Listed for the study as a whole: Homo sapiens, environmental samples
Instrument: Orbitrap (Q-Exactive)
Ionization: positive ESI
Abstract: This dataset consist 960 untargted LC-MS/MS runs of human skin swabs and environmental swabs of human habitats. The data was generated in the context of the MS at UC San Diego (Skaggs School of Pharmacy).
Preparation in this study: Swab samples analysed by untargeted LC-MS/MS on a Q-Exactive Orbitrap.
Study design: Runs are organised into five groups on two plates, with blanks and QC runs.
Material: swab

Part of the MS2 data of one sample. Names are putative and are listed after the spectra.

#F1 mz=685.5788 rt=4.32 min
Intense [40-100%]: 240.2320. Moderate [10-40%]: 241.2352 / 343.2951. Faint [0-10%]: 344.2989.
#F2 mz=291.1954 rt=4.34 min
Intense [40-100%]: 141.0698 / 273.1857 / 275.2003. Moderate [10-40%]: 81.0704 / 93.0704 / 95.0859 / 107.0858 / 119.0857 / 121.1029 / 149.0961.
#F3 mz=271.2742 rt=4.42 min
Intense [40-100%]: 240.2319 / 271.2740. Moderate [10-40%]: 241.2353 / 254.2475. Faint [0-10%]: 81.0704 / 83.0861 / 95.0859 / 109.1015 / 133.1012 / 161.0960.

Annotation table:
F1 (685.5788): Ion formula C38H77N4O6+; adduct and structure open.
Peak assignments: 240.2320 C15H30NO+ | 343.2951 C19H39N2O3+
Candidates for C19H38N2O3 [2M+H]+, with the chance of each: Lauramidopropyl betaine, CCCCCCCCCCCC(=O)NCCC[N+](C)(C)CC(=O)[O-] 30% | something else 70%
F2 (291.1954): Ion formula C18H27O3+; adduct and structure open.
Peak assignments: 81.0704 C6H9+ | 93.0704 C7H9+ | 95.0859 C7H11+ | 107.0858 C8H11+ | 119.0857 C9H11+ | 141.0698 C11H9+ | 149.0961 C10H13O+ | 273.1857 C18H25O2+
F3 (271.2742): Ion C16H35N2O+, likely [M+H]+ of C16H34N2O; structure open. (p = 0.98).
Peak assignments: 81.0704 C6H9+ | 83.0861 C6H11+ | 95.0859 C7H11+ | 109.1015 C8H13+ | 133.1012 C10H13+ | 240.2319 C15H30NO+ | 254.2475 C16H32NO+ | 271.2740 C16H35N2O+ precursor
Candidates for C16H34N2O [M+H]+, with the chance of each: N-[3-(methylamino)propyl]dodecanamide, CCCCCCCCCCCC(=O)NCCCNC 25% | something else 75%
